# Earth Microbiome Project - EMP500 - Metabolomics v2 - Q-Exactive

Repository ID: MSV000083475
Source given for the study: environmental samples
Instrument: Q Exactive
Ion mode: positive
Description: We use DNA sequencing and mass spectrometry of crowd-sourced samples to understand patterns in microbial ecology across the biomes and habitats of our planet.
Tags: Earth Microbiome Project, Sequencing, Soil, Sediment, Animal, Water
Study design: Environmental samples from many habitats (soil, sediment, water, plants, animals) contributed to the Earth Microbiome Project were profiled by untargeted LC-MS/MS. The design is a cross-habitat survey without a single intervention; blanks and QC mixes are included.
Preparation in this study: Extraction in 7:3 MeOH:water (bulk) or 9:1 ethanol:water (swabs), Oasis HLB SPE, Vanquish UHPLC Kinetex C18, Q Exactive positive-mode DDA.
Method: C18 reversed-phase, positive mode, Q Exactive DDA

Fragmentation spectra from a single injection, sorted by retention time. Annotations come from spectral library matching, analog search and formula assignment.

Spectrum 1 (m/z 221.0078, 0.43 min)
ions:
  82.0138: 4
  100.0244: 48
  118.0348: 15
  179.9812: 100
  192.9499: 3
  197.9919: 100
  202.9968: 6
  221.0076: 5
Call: No annotation.

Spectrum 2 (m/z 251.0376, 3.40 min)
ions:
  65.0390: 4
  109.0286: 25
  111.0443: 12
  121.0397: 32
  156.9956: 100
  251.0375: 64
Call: Level 2: Bisphenol S | C12H10O4S | [M+H]+ | O=S(=O)(c1ccc(O)cc1)c1ccc(O)cc1.
Peak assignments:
- m/z 251.0375 precursor
- m/z 156.9956 C6H5O3S+ (piece *S(=O)(=O)c1ccc(O)cc1)
- m/z 111.0443 C6H7O2+
- m/z 109.0286 C6H5O2+
- m/z 65.0390 C5H5+

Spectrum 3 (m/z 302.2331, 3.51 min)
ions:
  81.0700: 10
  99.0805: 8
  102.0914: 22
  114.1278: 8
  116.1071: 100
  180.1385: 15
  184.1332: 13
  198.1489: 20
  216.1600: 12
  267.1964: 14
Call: Ion formula C16H32NO4+; adduct and structure open.
Peak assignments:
- m/z 267.1964 C16H27O3+ loss of H2O + NH3
- m/z 216.1600 C11H22NO3+ loss of C5H10O
- m/z 198.1489 C11H20NO2+
- m/z 184.1332 C10H18NO2+
- m/z 116.1071 C6H14NO+
- m/z 114.1278 C7H16N+
- m/z 102.0914 C5H12NO+
- m/z 99.0805 C6H11O+
- m/z 81.0700 C6H9+

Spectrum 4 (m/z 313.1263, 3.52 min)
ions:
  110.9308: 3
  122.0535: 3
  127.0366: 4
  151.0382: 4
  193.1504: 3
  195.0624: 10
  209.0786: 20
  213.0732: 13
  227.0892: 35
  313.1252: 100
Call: Ion C13H22NaO7+, likely [M+Na]+ of C13H22O7; structure open.
Possible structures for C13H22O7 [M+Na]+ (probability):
- COC(=O)CC(C)OC(=O)CC(C)OC(=O)CC(C)O 0.13
- something else 0.87
Peak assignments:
- m/z 313.1252 precursor
- m/z 227.0892 C9H16NaO5+ loss of C4H6O2
- m/z 213.0732 C8H14NaO5+
- m/z 209.0786 C9H14NaO4+
- m/z 195.0624 C8H12NaO4+
- m/z 151.0382 C8H7O3+
- m/z 127.0366 C4H8NaO3+

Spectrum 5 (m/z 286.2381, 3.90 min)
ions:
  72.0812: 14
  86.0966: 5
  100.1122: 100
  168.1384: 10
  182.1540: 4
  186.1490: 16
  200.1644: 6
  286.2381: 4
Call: Ion formula C16H32NO3+; adduct and structure open.
Peak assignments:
- m/z 286.2381 precursor
- m/z 200.1644 C11H22NO2+ loss of C5H10O
- m/z 186.1490 C10H20NO2+
- m/z 182.1540 C11H20NO+
- m/z 168.1384 C10H18NO+
- m/z 100.1122 C6H14N+
- m/z 86.0966 C5H12N+
- m/z 72.0812 C4H10N+

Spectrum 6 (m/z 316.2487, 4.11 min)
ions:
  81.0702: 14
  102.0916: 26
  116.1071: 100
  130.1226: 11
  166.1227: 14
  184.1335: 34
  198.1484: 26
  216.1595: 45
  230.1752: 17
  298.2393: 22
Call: Best ion formula, uncertain: C17H34NO4+.
Peak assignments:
- m/z 230.1752 C12H24NO3+ loss of C5H10O
- m/z 216.1595 C11H22NO3+
- m/z 198.1484 C11H20NO2+
- m/z 184.1335 C10H18NO2+
- m/z 166.1227 C10H16NO+
- m/z 130.1226 C7H16NO+
- m/z 116.1071 C6H14NO+
- m/z 102.0916 C5H12NO+
- m/z 81.0702 C6H9+

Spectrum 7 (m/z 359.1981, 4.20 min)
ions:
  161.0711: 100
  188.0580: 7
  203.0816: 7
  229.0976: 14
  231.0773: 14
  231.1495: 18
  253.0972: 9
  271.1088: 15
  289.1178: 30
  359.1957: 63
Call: Unknown.

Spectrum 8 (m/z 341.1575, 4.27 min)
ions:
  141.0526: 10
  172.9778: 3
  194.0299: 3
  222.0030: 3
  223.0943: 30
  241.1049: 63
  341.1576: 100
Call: Ion C15H26NaO7+, likely [M+Na]+ of C15H26O7; structure open.
Peak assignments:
- m/z 341.1576 precursor
- m/z 241.1049 C10H18NaO5+
- m/z 223.0943 C10H16NaO4+
- m/z 141.0526 C5H10NaO3+

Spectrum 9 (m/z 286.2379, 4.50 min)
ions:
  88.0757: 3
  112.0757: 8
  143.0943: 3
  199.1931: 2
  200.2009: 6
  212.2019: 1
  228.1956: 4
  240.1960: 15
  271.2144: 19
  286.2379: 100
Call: Best ion formula, uncertain: C16H32NO3+.
Peak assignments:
- m/z 286.2379 precursor
- m/z 240.1960 C14H26NO2+ loss of C2H6O
- m/z 228.1956 C13H26NO2+ loss of C3H6O
- m/z 212.2019 C13H26NO+ loss of C3H6O2
- m/z 200.2009 C12H26NO+ loss of C4H6O2
- m/z 112.0757 C6H10NO+
- m/z 88.0757 C4H10NO+

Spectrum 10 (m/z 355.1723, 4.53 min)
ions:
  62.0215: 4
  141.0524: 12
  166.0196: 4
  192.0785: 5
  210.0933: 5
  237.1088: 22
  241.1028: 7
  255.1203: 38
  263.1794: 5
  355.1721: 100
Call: Ion C16H28NaO7+, likely [M+Na]+ of C16H28O7; structure open.
Possible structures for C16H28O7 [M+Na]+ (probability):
- COC(=O)C(OC(=O)C(OC(=O)C(O)C(C)C)C(C)C)C(C)C 0.06
- CCCCC(O)C(=O)OC(=O)C(CCC)OC(=O)C(O)C(C)C 0.04
- something else 0.90
Peak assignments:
- m/z 355.1721 precursor
- m/z 255.1203 C11H20NaO5+
- m/z 192.0785 C11H12O3+•
- m/z 141.0524 C5H10NaO3+

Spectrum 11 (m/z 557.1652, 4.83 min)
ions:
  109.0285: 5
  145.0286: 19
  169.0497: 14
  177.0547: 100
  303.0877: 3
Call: Ion formula C28H29O12+; adduct and structure open. Likely class: Cinnamic acids and derivatives.
Peak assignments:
- m/z 177.0547 C10H9O3+
- m/z 169.0497 C8H9O4+
- m/z 145.0286 C9H5O2+
- m/z 109.0285 C6H5O2+

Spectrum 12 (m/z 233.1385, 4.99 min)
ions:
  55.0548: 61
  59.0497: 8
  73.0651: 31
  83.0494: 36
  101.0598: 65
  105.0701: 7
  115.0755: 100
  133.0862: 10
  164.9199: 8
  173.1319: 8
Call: Ion C11H21O5+, likely [M+H]+ of C11H20O5; structure open.
Peak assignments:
- m/z 133.0862 C6H13O3+
- m/z 115.0755 C6H11O2+
- m/z 105.0701 C8H9+
- m/z 101.0598 C5H9O2+
- m/z 83.0494 C5H7O+
- m/z 73.0651 C4H9O+
- m/z 59.0497 C3H7O+
- m/z 55.0548 C4H7+

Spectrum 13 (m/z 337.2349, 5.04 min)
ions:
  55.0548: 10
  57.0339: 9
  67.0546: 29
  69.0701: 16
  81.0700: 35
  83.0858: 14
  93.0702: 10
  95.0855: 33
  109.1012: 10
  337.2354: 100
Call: Best ion formula, uncertain: C18H34NaO4+.
Peak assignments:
- m/z 337.2354 precursor
- m/z 109.1012 C8H13+
- m/z 95.0855 C7H11+
- m/z 93.0702 C7H9+
- m/z 83.0858 C6H11+
- m/z 81.0700 C6H9+
- m/z 69.0701 C5H9+
- m/z 67.0546 C5H7+
- m/z 57.0339 C3H5O+
- m/z 55.0548 C4H7+

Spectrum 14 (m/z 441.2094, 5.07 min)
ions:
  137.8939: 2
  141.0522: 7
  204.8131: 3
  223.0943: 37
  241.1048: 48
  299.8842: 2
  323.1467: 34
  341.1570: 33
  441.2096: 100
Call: Ion C20H34NaO9+, likely [M+Na]+ of C20H34O9; structure open.
Peak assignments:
- m/z 441.2096 precursor
- m/z 341.1570 C15H26NaO7+
- m/z 323.1467 C15H24NaO6+
- m/z 241.1048 C10H18NaO5+
- m/z 223.0943 C10H16NaO4+
- m/z 141.0522 C5H10NaO3+

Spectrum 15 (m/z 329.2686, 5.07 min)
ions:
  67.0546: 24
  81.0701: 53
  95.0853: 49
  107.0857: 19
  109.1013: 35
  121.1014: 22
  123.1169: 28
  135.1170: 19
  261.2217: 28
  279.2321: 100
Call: Ion C19H37O4+, likely [M+H]+ of C19H36O4; structure open.
Peak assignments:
- m/z 279.2321 C18H31O2+ loss of CH6O2
- m/z 261.2217 C18H29O+ loss of CH8O3
- m/z 135.1170 C10H15+
- m/z 123.1169 C9H15+
- m/z 121.1014 C9H13+
- m/z 109.1013 C8H13+
- m/z 107.0857 C8H11+
- m/z 95.0853 C7H11+
- m/z 81.0701 C6H9+
- m/z 67.0546 C5H7+

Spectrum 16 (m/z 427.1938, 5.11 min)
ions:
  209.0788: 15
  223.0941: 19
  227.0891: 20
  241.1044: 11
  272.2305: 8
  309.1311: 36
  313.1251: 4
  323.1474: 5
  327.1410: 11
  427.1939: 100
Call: Ion C19H32NaO9+, likely [M+Na]+ of C19H32O9; structure open.
Peak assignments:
- m/z 427.1939 precursor
- m/z 327.1410 C14H24NaO7+
- m/z 323.1474 C15H24NaO6+
- m/z 313.1251 C13H22NaO7+
- m/z 309.1311 C14H22NaO6+
- m/z 241.1044 C10H18NaO5+
- m/z 227.0891 C9H16NaO5+
- m/z 223.0941 C10H16NaO4+
- m/z 209.0788 C9H14NaO4+

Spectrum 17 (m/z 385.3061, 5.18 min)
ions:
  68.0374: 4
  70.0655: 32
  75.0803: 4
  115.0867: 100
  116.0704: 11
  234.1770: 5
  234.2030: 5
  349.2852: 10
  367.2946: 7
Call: Ion C21H41N2O4+, likely [M+H]+ of C21H40N2O4; structure open. Likely class: Carboxylic acids and derivatives.
Peak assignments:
- m/z 349.2852 C21H37N2O2+ loss of 2 H2O
- m/z 116.0704 C5H10NO2+
- m/z 115.0867 C5H11N2O+
- m/z 75.0803 C4H11O+
- m/z 70.0655 C4H8N+

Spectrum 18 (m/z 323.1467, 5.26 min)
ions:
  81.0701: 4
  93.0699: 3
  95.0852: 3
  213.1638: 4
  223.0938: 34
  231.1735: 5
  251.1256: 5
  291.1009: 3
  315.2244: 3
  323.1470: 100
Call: Ion formula C15H24NaO6+; adduct and structure open.
Peak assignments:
- m/z 323.1470 precursor
- m/z 251.1256 C12H20NaO4+ loss of C3H4O2
- m/z 223.0938 C10H16NaO4+
- m/z 95.0852 C7H11+
- m/z 93.0699 C7H9+
- m/z 81.0701 C6H9+

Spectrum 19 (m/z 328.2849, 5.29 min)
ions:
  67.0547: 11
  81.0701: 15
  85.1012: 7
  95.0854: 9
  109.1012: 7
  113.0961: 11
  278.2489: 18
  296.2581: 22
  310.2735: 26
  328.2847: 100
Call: Ion formula C19H38NO3+; adduct and structure open.
Possible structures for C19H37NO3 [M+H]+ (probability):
- methyl 12-(5-hydroxy-6-methylpiperidin-2-yl)dodecanoate, COC(=O)CCCCCCCCCCCC1CCC(O)C(C)N1 0.08
- CCCCCCC(O)CC1NC1CCCCCCCC(=O)OC 0.03
- something else 0.89
Peak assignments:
- m/z 328.2847 precursor
- m/z 310.2735 C19H36NO2+ loss of H2O
- m/z 296.2581 C18H34NO2+ loss of CH4O
- m/z 278.2489 C18H32NO+ loss of CH6O2
- m/z 113.0961 C7H13O+
- m/z 109.1012 C8H13+
- m/z 95.0854 C7H11+
- m/z 85.1012 C6H13+
- m/z 81.0701 C6H9+
- m/z 67.0547 C5H7+

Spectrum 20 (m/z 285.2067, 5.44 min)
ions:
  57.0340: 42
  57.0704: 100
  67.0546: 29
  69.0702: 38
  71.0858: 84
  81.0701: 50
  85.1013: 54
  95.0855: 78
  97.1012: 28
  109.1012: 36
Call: Ion formula C16H29O4+; adduct and structure open.
Peak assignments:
- m/z 109.1012 C8H13+
- m/z 97.1012 C7H13+
- m/z 95.0855 C7H11+
- m/z 85.1013 C6H13+
- m/z 81.0701 C6H9+
- m/z 71.0858 C5H11+
- m/z 69.0702 C5H9+
- m/z 67.0546 C5H7+
- m/z 57.0704 C4H9+
- m/z 57.0340 C3H5O+

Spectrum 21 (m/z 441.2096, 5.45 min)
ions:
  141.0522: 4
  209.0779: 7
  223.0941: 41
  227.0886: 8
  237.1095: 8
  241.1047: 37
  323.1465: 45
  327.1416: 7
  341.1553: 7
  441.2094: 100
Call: Ion C20H34NaO9+, likely [M+Na]+ of C20H34O9; structure open.
Peak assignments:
- m/z 441.2094 precursor
- m/z 327.1416 C14H24NaO7+
- m/z 323.1465 C15H24NaO6+
- m/z 241.1047 C10H18NaO5+
- m/z 237.1095 C11H18NaO4+
- m/z 227.0886 C9H16NaO5+
- m/z 223.0941 C10H16NaO4+
- m/z 209.0779 C9H14NaO4+
- m/z 141.0522 C5H10NaO3+

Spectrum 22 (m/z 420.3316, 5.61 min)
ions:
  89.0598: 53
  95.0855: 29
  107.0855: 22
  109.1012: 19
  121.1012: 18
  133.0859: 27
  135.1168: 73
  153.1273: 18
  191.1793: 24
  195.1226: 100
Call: Ion C22H46NO6+, likely [M+NH4]+ of C22H42O6; structure open.
Peak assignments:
- m/z 195.1226 C8H19O5+
- m/z 191.1793 C14H23+
- m/z 153.1273 C10H17O+
- m/z 135.1168 C10H15+
- m/z 121.1012 C9H13+
- m/z 109.1012 C8H13+
- m/z 107.0855 C8H11+
- m/z 95.0855 C7H11+

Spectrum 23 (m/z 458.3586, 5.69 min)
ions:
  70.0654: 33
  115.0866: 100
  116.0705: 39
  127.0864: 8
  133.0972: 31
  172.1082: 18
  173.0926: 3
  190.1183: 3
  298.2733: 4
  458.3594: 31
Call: Ion C24H48N3O5+, likely [M+H]+ of C24H47N3O5; structure open. Likely class: Carboxylic acids and derivatives.
Possible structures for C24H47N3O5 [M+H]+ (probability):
- CCCCCCCCCCCCCCC(O)CC(=O)NCC(=O)NC(CCCN)C(=O)O (in silico) 0.22
- something else 0.78
Peak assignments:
- m/z 458.3594 precursor
- m/z 172.1082 C7H14N3O2+
- m/z 133.0972 C5H13N2O2+
- m/z 127.0864 C6H11N2O+
- m/z 116.0705 C5H10NO2+
- m/z 115.0866 C5H11N2O+
- m/z 70.0654 C4H8N+

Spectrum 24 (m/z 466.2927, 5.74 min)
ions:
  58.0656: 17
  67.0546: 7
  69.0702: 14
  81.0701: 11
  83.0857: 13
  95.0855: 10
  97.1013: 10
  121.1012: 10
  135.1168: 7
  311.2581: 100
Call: [M+H]+ of LPE 17:1, C22H44NO7P.
Peak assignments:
- m/z 311.2581 C19H35O3+
- m/z 135.1168 C10H15+
- m/z 121.1012 C9H13+
- m/z 97.1013 C7H13+
- m/z 95.0855 C7H11+
- m/z 83.0857 C6H11+
- m/z 81.0701 C6H9+
- m/z 69.0702 C5H9+
- m/z 67.0546 C5H7+
- m/z 58.0656 C3H8N+

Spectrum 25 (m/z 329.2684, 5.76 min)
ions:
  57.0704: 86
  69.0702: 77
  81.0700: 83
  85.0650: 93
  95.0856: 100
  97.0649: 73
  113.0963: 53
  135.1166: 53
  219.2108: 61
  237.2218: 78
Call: Ion C19H37O4+, likely [M+H]+ of C19H36O4; structure open. Likely class: Glycerolipids.
Peak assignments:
- m/z 237.2218 C16H29O+ loss of C3H8O3
- m/z 219.2108 C16H27+
- m/z 135.1166 C10H15+
- m/z 113.0963 C7H13O+
- m/z 97.0649 C6H9O+
- m/z 95.0856 C7H11+
- m/z 85.0650 C5H9O+
- m/z 81.0700 C6H9+
- m/z 69.0702 C5H9+
- m/z 57.0704 C4H9+

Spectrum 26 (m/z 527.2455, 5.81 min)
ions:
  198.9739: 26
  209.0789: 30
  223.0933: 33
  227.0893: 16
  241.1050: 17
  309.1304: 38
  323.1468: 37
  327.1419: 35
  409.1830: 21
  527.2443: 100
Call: Ion C24H40NaO11+, likely [M+Na]+ of C24H40O11; structure open.
Peak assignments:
- m/z 527.2443 precursor
- m/z 409.1830 C19H30NaO8+
- m/z 327.1419 C14H24NaO7+
- m/z 323.1468 C15H24NaO6+
- m/z 309.1304 C14H22NaO6+
- m/z 241.1050 C10H18NaO5+
- m/z 227.0893 C9H16NaO5+
- m/z 223.0933 C10H16NaO4+
- m/z 209.0789 C9H14NaO4+

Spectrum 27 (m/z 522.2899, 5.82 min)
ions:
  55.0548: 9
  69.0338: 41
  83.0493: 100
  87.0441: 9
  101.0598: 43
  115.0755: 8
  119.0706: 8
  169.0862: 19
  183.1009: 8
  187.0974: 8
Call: Ion C24H44NO11+, likely [M+NH4]+ of C24H40O11; structure open. Likely class: Carboxylic acids and derivatives.
Peak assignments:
- m/z 187.0974 C9H15O4+
- m/z 183.1009 C10H15O3+
- m/z 169.0862 C9H13O3+
- m/z 119.0706 C5H11O3+
- m/z 115.0755 C6H11O2+
- m/z 101.0598 C5H9O2+
- m/z 87.0441 C4H7O2+
- m/z 83.0493 C5H7O+
- m/z 69.0338 C4H5O+
- m/z 55.0548 C4H7+

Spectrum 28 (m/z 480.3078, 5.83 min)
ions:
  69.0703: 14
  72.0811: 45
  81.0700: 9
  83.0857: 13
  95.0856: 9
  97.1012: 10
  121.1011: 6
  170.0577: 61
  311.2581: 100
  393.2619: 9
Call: Ion C23H47NO7P+, likely [M+H]+ of C23H46NO7P; structure open. Likely class: Glycerophospholipids.
Peak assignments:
- m/z 311.2581 C19H35O3+
- m/z 170.0577 C4H13NO4P+
- m/z 121.1011 C9H13+
- m/z 97.1012 C7H13+
- m/z 95.0856 C7H11+
- m/z 83.0857 C6H11+
- m/z 81.0700 C6H9+
- m/z 72.0811 C4H10N+
- m/z 69.0703 C5H9+

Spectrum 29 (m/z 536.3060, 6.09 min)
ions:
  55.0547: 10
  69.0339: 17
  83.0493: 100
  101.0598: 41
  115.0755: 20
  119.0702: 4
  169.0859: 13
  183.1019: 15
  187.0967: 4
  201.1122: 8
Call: Ion C25H46NO11+, likely [M+NH4]+ of C25H42O11; structure open. Likely class: Carboxylic acids and derivatives.
Peak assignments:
- m/z 201.1122 C10H17O4+
- m/z 187.0967 C9H15O4+
- m/z 183.1019 C10H15O3+
- m/z 169.0859 C9H13O3+
- m/z 119.0702 C5H11O3+
- m/z 115.0755 C6H11O2+
- m/z 101.0598 C5H9O2+
- m/z 83.0493 C5H7O+
- m/z 69.0339 C4H5O+
- m/z 55.0547 C4H7+

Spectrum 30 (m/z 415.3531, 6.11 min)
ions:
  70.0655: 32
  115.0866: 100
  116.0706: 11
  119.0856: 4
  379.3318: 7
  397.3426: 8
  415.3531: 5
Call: Ion C23H47N2O4+, likely [M+H]+ of C23H46N2O4; structure open. Likely class: Carboxylic acids and derivatives.
Possible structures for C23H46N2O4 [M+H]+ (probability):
- 3-hydroxyoctadecanoyl ornithine, CCCCCCCCCCCCCCCC(O)CC(=O)NC(CCCN)C(=O)O 0.19
- something else 0.81
Peak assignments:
- m/z 415.3531 precursor
- m/z 397.3426 C23H45N2O3+ loss of H2O
- m/z 379.3318 C23H43N2O2+ loss of 2 H2O
- m/z 119.0856 C9H11+
- m/z 116.0706 C5H10NO2+
- m/z 115.0866 C5H11N2O+
- m/z 70.0655 C4H8N+
